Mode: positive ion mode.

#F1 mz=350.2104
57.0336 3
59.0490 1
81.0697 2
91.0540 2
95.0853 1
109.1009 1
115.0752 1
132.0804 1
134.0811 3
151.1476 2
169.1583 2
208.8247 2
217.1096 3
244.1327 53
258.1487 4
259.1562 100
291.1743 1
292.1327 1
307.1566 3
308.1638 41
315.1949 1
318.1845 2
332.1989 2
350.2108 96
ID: Likely formula C23H27NO2 ([M+H]+, ion C23H28NO2+). (p = 0.73). RT 1057 s.
Peak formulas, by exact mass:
- m/z 244.1327 C15H18NO2+
- m/z 258.1487 C16H20NO2+ (C7H8 lost)
- m/z 259.1562 C16H21NO2+•
- m/z 308.1638 C20H22NO2+ (C3H6 lost)
- m/z 350.2108 C23H28NO2+ precursor

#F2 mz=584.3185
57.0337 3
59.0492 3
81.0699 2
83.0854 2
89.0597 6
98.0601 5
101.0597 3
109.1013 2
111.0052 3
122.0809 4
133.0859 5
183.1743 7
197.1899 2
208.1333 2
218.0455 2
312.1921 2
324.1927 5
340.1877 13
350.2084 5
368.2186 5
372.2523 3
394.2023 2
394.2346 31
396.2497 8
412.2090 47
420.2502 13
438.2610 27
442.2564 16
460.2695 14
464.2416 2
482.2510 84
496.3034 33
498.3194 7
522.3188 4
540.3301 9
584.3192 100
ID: Likely formula C31H47NO8 ([M+Na]+, ion C31H47NNaO8+). (p = 0.99). RT 1115 s.
Peak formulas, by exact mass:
- m/z 98.0601 C5H8NO+
- m/z 122.0809 C4H12NO3+
- m/z 183.1743 C12H23O+
- m/z 324.1927 C19H27NNaO2+
- m/z 340.1877 C19H27NNaO3+
- m/z 350.2084 C21H29NNaO2+
- m/z 368.2186 C21H31NNaO3+
- m/z 394.2346 C23H33NNaO3+
- m/z 396.2497 C23H35NNaO3+
- m/z 412.2090 C22H31NNaO5+
- m/z 420.2502 C25H35NNaO3+
- m/z 438.2610 C25H37NNaO4+
- m/z 498.3194 C28H45NNaO5+ (C3H2O3 lost)
- m/z 522.3188 C30H45NNaO5+ (CH2O3 lost)
- m/z 540.3301 C30H47NNaO6+ (CO2 lost)
- m/z 584.3192 C31H47NNaO8+ precursor

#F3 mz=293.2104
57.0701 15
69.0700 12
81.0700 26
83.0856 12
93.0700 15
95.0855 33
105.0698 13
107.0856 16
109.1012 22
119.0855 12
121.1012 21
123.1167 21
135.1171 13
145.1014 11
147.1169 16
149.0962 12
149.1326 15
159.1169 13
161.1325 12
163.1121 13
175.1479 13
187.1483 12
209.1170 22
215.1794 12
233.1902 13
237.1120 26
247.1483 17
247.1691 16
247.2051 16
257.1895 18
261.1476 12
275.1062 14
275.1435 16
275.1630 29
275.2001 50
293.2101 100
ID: The ion is C18H29O3+. (p = 0.99). RT 1093 s.
Peak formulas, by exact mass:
- m/z 57.0701 C4H9+
- m/z 69.0700 C5H9+
- m/z 81.0700 C6H9+
- m/z 83.0856 C6H11+
- m/z 93.0700 C7H9+
- m/z 95.0855 C7H11+
- m/z 105.0698 C8H9+
- m/z 107.0856 C8H11+
- m/z 109.1012 C8H13+
- m/z 119.0855 C9H11+
- m/z 121.1012 C9H13+
- m/z 123.1167 C9H15+
- m/z 135.1171 C10H15+
- m/z 145.1014 C11H13+
- m/z 147.1169 C11H15+
- m/z 149.0962 C10H13O+
- m/z 149.1326 C11H17+
- m/z 159.1169 C12H15+
- m/z 161.1325 C12H17+
- m/z 163.1121 C11H15O+
- m/z 175.1479 C13H19+
- m/z 187.1483 C14H19+
- m/z 209.1170 C12H17O3+ (C6H12 lost)
- m/z 215.1794 C16H23+ (C2H6O3 lost)
- m/z 233.1902 C16H25O+ (C2H4O2 lost)
- m/z 247.1691 C16H23O2+ (C2H6O lost)
- m/z 247.2051 C17H27O+ (CH2O2 lost)
- m/z 257.1895 C18H25O+ (2 H2O lost)
- m/z 275.2001 C18H27O2+ (H2O lost)
- m/z 293.2101 C18H29O3+ precursor

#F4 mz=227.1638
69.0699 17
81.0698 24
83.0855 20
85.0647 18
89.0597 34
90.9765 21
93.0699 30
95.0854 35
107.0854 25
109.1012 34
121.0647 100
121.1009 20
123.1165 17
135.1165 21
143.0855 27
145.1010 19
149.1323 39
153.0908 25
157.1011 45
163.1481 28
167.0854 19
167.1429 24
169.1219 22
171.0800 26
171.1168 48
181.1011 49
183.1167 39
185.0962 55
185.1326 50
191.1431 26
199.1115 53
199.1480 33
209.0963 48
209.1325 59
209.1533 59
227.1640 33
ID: The ion is C13H23O3+. (p = 0.98). RT 1031 s.
Chance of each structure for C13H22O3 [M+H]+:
- 2-(6-hydroxy-6-methyloctyl)-2H-furan-5-one, CCC(C)(O)CCCCCC1C=CC(=O)O1 (0.41)
- 2-(7-hydroxy-6-methyloctyl)-2H-furan-5-one, CC(O)C(C)CCCCCC1C=CC(=O)O1 (0.08)
- 5-(6-methyl-7-oxooctyl)oxolan-2-one, CC(=O)C(C)CCCCCC1CCC(=O)O1 (0.04)
- none of these (0.47)
Peak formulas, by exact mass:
- m/z 69.0699 C5H9+
- m/z 81.0698 C6H9+
- m/z 83.0855 C6H11+
- m/z 85.0647 C5H9O+
- m/z 93.0699 C7H9+
- m/z 95.0854 C7H11+
- m/z 107.0854 C8H11+
- m/z 109.1012 C8H13+
- m/z 121.0647 C8H9O+
- m/z 121.1009 C9H13+
- m/z 123.1165 C9H15+
- m/z 135.1165 C10H15+ (C3H8O3 lost)
- m/z 143.0855 C11H11+ (C2H12O3 lost)
- m/z 145.1010 C11H13+ (C2H10O3 lost)
- m/z 149.1323 C11H17+ (C2H6O3 lost)
- m/z 153.0908 C9H13O2+ (C4H10O lost)
- m/z 157.1011 C12H13+ (CH10O3 lost)
- m/z 163.1481 C12H19+ (CH2O2 + H2O lost)
- m/z 167.1429 C11H19O+ (C2H4O2 lost)
- m/z 169.1219 C10H17O2+ (C3H6O lost)
- m/z 191.1431 C13H19O+ (2 H2O lost)
- m/z 209.1533 C13H21O2+ (H2O lost)
- m/z 227.1640 C13H23O3+ precursor

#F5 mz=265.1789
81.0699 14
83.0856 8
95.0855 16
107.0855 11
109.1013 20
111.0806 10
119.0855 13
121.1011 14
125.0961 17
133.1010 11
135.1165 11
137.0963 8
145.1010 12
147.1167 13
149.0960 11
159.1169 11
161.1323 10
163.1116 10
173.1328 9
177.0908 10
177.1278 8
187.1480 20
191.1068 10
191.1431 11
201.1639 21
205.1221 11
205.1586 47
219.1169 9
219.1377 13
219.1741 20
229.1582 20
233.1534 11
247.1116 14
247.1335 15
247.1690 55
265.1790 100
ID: Level 3: related to the [M+H]+ ion of Damsin, C=C1C(=O)OC2C1CCC(C)C1CCC(=O)C12C, with +CH4 (+16.0313 Da). Formula C16H24O3, [M+H]+. The scaffold is a hypothesis. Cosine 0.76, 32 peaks. RT 1023 s.
Peak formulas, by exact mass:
- m/z 81.0699 C6H9+
- m/z 83.0856 C6H11+
- m/z 95.0855 C7H11+
- m/z 107.0855 C8H11+
- m/z 109.1013 C8H13+
- m/z 119.0855 C9H11+
- m/z 121.1011 C9H13+
- m/z 125.0961 C8H13O+
- m/z 133.1010 C10H13+
- m/z 135.1165 C10H15+
- m/z 137.0963 C9H13O+
- m/z 145.1010 C11H13+
- m/z 147.1167 C11H15+
- m/z 149.0960 C10H13O+
- m/z 159.1169 C12H15+
- m/z 161.1323 C12H17+
- m/z 163.1116 C11H15O+
- m/z 173.1328 C13H17+ (C3H8O3 lost)
- m/z 177.0908 C11H13O2+ (C5H12O lost)
- m/z 177.1278 C12H17O+ (C4H8O2 lost)
- m/z 187.1480 C14H19+ (C2H6O3 lost)
- m/z 191.1068 C12H15O2+ (C4H10O lost)
- m/z 191.1431 C13H19O+ (C3H6O2 lost)
- m/z 201.1639 C15H21+ (CH2O2 + H2O lost)
- m/z 205.1221 C13H17O2+ (C3H8O lost)
- m/z 205.1586 C14H21O+ (C2H4O2 lost)
- m/z 219.1741 C15H23O+ (CH2O2 lost)
- m/z 229.1582 C16H21O+ (2 H2O lost)
- m/z 247.1690 C16H23O2+ (H2O lost)
- m/z 265.1790 C16H25O3+ precursor

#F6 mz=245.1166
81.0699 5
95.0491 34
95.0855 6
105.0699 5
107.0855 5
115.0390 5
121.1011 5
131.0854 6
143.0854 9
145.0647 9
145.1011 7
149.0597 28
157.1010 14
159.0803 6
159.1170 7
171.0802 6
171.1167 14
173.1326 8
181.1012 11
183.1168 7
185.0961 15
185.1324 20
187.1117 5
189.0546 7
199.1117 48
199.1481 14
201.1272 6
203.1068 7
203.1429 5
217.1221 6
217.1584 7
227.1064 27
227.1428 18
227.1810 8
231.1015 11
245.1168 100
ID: The ion is C15H17O3+. (p = 1.00). RT 1022 s.
Peak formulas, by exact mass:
- m/z 81.0699 C6H9+
- m/z 95.0491 C6H7O+
- m/z 95.0855 C7H11+
- m/z 105.0699 C8H9+
- m/z 107.0855 C8H11+
- m/z 115.0390 C5H7O3+
- m/z 121.1011 C9H13+
- m/z 131.0854 C10H11+
- m/z 143.0854 C11H11+
- m/z 145.0647 C10H9O+
- m/z 145.1011 C11H13+
- m/z 149.0597 C9H9O2+ (C6H8O lost)
- m/z 157.1010 C12H13+ (C3H4O3 lost)
- m/z 159.0803 C11H11O+ (C4H6O2 lost)
- m/z 159.1170 C12H15+ (C3H2O3 lost)
- m/z 171.0802 C12H11O+ (C3H6O2 lost)
- m/z 171.1167 C13H15+ (C2H2O3 lost)
- m/z 173.1326 C13H17+ (C2O3 lost)
- m/z 181.1012 C14H13+ (CH2O2 + H2O lost)
- m/z 183.1168 C14H15+ (CH2O3 lost)
- m/z 185.0961 C13H13O+ (C2H4O2 lost)
- m/z 187.1117 C13H15O+ (C2H2O2 lost)
- m/z 189.0546 C11H9O3+ (C4H8 lost)
- m/z 199.1117 C14H15O+ (CH2O2 lost)
- m/z 201.1272 C14H17O+ (CO2 lost)
- m/z 203.1068 C13H15O2+ (C2H2O lost)
- m/z 217.1221 C14H17O2+ (CO lost)
- m/z 227.1064 C15H15O2+ (H2O lost)
- m/z 231.1015 C14H15O3+ (CH2 lost)
- m/z 245.1168 C15H17O3+ precursor

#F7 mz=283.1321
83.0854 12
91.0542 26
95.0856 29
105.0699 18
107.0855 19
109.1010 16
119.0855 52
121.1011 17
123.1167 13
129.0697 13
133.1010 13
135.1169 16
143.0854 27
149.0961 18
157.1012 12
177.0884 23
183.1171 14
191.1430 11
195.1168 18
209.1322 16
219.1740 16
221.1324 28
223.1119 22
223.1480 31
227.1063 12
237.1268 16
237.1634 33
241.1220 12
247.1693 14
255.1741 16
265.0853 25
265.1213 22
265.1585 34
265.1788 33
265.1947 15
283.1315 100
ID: The ion is C18H19O3+. (p = 0.96). RT 1079 s.
Peak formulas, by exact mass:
- m/z 83.0854 C6H11+
- m/z 91.0542 C7H7+
- m/z 95.0856 C7H11+
- m/z 105.0699 C8H9+
- m/z 107.0855 C8H11+
- m/z 109.1010 C8H13+
- m/z 119.0855 C9H11+
- m/z 121.1011 C9H13+
- m/z 129.0697 C10H9+
- m/z 133.1010 C10H13+
- m/z 135.1169 C10H15+
- m/z 143.0854 C11H11+
- m/z 149.0961 C10H13O+
- m/z 157.1012 C12H13+
- m/z 183.1171 C14H15+
- m/z 195.1168 C15H15+ (C3H4O3 lost)
- m/z 209.1322 C16H17+ (C2H2O3 lost)
- m/z 221.1324 C17H17+ (CH2O3 lost)
- m/z 223.1119 C16H15O+ (C2H4O2 lost)
- m/z 227.1063 C15H15O2+ (C3H4O lost)
- m/z 237.1268 C17H17O+ (CH2O2 lost)
- m/z 241.1220 C16H17O2+ (C2H2O lost)
- m/z 265.1213 C18H17O2+ (H2O lost)
- m/z 283.1315 C18H19O3+ precursor

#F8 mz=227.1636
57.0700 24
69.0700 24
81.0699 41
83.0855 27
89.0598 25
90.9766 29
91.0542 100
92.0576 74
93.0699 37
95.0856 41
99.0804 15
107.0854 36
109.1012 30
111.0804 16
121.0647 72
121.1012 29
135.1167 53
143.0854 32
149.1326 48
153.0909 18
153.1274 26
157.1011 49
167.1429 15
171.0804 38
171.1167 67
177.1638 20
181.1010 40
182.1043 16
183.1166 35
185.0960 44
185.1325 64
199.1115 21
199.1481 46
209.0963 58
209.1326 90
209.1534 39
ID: The ion is C13H23O3+. (p = 0.97). RT 1078 s.
Chance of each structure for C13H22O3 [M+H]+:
- Methyl dihydrojasmonate, CCCCCC1C(=O)CCC1CC(=O)OC (0.34)
- none of these (0.66)
Peak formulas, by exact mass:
- m/z 57.0700 C4H9+
- m/z 69.0700 C5H9+
- m/z 81.0699 C6H9+
- m/z 83.0855 C6H11+
- m/z 91.0542 C7H7+
- m/z 93.0699 C7H9+
- m/z 95.0856 C7H11+
- m/z 99.0804 C6H11O+
- m/z 107.0854 C8H11+
- m/z 109.1012 C8H13+
- m/z 111.0804 C7H11O+
- m/z 121.0647 C8H9O+
- m/z 121.1012 C9H13+
- m/z 135.1167 C10H15+ (C3H8O3 lost)
- m/z 143.0854 C11H11+ (C2H12O3 lost)
- m/z 149.1326 C11H17+ (C2H6O3 lost)
- m/z 153.0909 C9H13O2+ (C4H10O lost)
- m/z 153.1274 C10H17O+ (C3H6O2 lost)
- m/z 157.1011 C12H13+ (CH10O3 lost)
- m/z 167.1429 C11H19O+ (C2H4O2 lost)
- m/z 209.1534 C13H21O2+ (H2O lost)

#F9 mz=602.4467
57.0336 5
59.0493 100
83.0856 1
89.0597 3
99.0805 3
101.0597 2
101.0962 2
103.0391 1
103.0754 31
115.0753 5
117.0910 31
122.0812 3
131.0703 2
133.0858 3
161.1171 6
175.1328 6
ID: Likely formula C29H60O11 ([M+NH4]+, ion C29H64NO11+). Likely class: Organooxygen compounds. (p = 0.92). RT 1082 s.
Chance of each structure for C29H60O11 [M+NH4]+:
- CC(O)COC(C)COC(C)COC(C)COC(C)COC(C)COC(C)COC(C)COC(C)COCCO (in silico) (0.13)
- CC(CO)OCC(C)OCC(C)OCC(C)OCC(C)OCC(C)OCC(C)OCC(C)OCC(C)OCCO (in silico) (0.09)
- CCOCC(O)COC(C)COC(C)COC(C)COC(C)COC(C)COC(C)COC(C)COC(C)CO (0.04)
- none of these (0.74)
Peak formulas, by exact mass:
- m/z 57.0336 C3H5O+
- m/z 59.0493 C3H7O+
- m/z 103.0754 C5H11O2+
- m/z 115.0753 C6H11O2+
- m/z 117.0910 C6H13O2+
- m/z 161.1171 C8H17O3+
- m/z 175.1328 C9H19O3+

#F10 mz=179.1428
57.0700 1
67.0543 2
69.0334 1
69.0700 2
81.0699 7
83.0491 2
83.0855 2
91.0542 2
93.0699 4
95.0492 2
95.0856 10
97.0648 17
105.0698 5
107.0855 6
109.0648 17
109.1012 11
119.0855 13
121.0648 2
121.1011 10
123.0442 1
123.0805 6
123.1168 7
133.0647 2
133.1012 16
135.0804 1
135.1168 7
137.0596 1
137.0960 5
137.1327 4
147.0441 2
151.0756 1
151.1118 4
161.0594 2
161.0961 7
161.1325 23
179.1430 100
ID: The ion is C12H19O+. (p = 1.00). RT 1067 s.
Peak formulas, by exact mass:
- m/z 57.0700 C4H9+
- m/z 67.0543 C5H7+
- m/z 69.0334 C4H5O+
- m/z 69.0700 C5H9+
- m/z 81.0699 C6H9+ (C6H10O lost)
- m/z 83.0491 C5H7O+ (C7H12 lost)
- m/z 83.0855 C6H11+ (C6H8O lost)
- m/z 91.0542 C7H7+ (C5H12O lost)
- m/z 93.0699 C7H9+ (C5H10O lost)
- m/z 95.0492 C6H7O+ (C6H12 lost)
- m/z 95.0856 C7H11+ (C5H8O lost)
- m/z 97.0648 C6H9O+ (C6H10 lost)
- m/z 105.0698 C8H9+ (C4H10O lost)
- m/z 107.0855 C8H11+ (C4H8O lost)
- m/z 109.0648 C7H9O+ (C5H10 lost)
- m/z 109.1012 C8H13+ (C4H6O lost)
- m/z 119.0855 C9H11+ (C3H8O lost)
- m/z 121.0648 C8H9O+ (C4H10 lost)
- m/z 121.1011 C9H13+ (C3H6O lost)
- m/z 123.0805 C8H11O+ (C4H8 lost)
- m/z 123.1168 C9H15+ (C3H4O lost)
- m/z 133.1012 C10H13+ (C2H6O lost)
- m/z 135.0804 C9H11O+ (C3H8 lost)
- m/z 135.1168 C10H15+ (C2H4O lost)
- m/z 137.0960 C9H13O+ (C3H6 lost)
- m/z 137.1327 C10H17+ (C2H2O lost)
- m/z 151.1118 C10H15O+ (C2H4 lost)
- m/z 161.1325 C12H17+ (H2O lost)
- m/z 179.1430 C12H19O+ precursor

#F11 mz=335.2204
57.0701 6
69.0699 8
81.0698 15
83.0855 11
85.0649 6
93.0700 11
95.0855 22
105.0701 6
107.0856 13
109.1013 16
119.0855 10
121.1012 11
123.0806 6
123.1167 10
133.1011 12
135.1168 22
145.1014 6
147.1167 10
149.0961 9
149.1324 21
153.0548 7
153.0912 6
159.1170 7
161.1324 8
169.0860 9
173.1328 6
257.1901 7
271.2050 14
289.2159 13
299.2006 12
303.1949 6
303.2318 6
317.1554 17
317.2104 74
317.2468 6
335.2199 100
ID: The ion is C20H31O4+. (p = 0.99). RT 1102 s.
Chance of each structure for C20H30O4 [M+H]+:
- CC1(C(=O)O)CCCC2(C)C3CCC4CC3(CCC12)CC4C(=O)O (0.07)
- C=CC1(C)CC(O)C2(CCC3C(C)(C(=O)O)CCCC3(C)C2=O)C1 (0.07)
- Agathic acid, C=C1CCC2C(C)(C(=O)O)CCCC2(C)C1CCC(C)=CC(=O)O (0.04)
- none of these (0.82)
Peak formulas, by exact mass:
- m/z 57.0701 C4H9+
- m/z 69.0699 C5H9+
- m/z 81.0698 C6H9+
- m/z 83.0855 C6H11+
- m/z 85.0649 C5H9O+
- m/z 93.0700 C7H9+
- m/z 95.0855 C7H11+
- m/z 105.0701 C8H9+
- m/z 107.0856 C8H11+
- m/z 109.1013 C8H13+
- m/z 119.0855 C9H11+
- m/z 121.1012 C9H13+
- m/z 123.0806 C8H11O+
- m/z 123.1167 C9H15+
- m/z 133.1011 C10H13+
- m/z 135.1168 C10H15+
- m/z 145.1014 C11H13+
- m/z 147.1167 C11H15+
- m/z 149.0961 C10H13O+
- m/z 149.1324 C11H17+
- m/z 153.0548 C8H9O3+
- m/z 153.0912 C9H13O2+
- m/z 159.1170 C12H15+
- m/z 161.1324 C12H17+
- m/z 169.0860 C9H13O3+
- m/z 173.1328 C13H17+
- m/z 257.1901 C18H25O+ (C2H6O3 lost)
- m/z 271.2050 C19H27O+ (CH2O2 + H2O lost)
- m/z 289.2159 C19H29O2+ (CH2O2 lost)
- m/z 299.2006 C20H27O2+ (2 H2O lost)
- m/z 303.1949 C19H27O3+ (CH4O lost)
- m/z 317.2104 C20H29O3+ (H2O lost)
- m/z 335.2199 C20H31O4+ precursor

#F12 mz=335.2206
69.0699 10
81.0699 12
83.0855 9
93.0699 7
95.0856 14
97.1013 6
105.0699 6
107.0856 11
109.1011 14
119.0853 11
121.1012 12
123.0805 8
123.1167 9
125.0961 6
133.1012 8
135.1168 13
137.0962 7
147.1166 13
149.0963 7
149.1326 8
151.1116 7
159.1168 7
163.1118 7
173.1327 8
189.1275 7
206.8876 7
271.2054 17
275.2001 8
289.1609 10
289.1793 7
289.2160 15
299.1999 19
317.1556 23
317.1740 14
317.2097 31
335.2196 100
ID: The ion is C20H31O4+. (p = 0.99). RT 1077 s.
Peak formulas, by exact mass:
- m/z 69.0699 C5H9+
- m/z 81.0699 C6H9+
- m/z 83.0855 C6H11+
- m/z 93.0699 C7H9+
- m/z 95.0856 C7H11+
- m/z 97.1013 C7H13+
- m/z 105.0699 C8H9+
- m/z 107.0856 C8H11+
- m/z 109.1011 C8H13+
- m/z 119.0853 C9H11+
- m/z 121.1012 C9H13+
- m/z 123.0805 C8H11O+
- m/z 123.1167 C9H15+
- m/z 125.0961 C8H13O+
- m/z 133.1012 C10H13+
- m/z 135.1168 C10H15+
- m/z 137.0962 C9H13O+
- m/z 147.1166 C11H15+
- m/z 149.0963 C10H13O+
- m/z 149.1326 C11H17+
- m/z 151.1116 C10H15O+
- m/z 159.1168 C12H15+
- m/z 163.1118 C11H15O+
- m/z 173.1327 C13H17+
- m/z 189.1275 C13H17O+
- m/z 271.2054 C19H27O+ (CH2O2 + H2O lost)
- m/z 275.2001 C18H27O2+ (C2H4O2 lost)
- m/z 289.1793 C18H25O3+ (C2H6O lost)
- m/z 289.2160 C19H29O2+ (CH2O2 lost)
- m/z 299.1999 C20H27O2+ (2 H2O lost)
- m/z 317.2097 C20H29O3+ (H2O lost)
- m/z 335.2196 C20H31O4+ precursor

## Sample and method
Mass spectrometer: Q Exactive HF
Run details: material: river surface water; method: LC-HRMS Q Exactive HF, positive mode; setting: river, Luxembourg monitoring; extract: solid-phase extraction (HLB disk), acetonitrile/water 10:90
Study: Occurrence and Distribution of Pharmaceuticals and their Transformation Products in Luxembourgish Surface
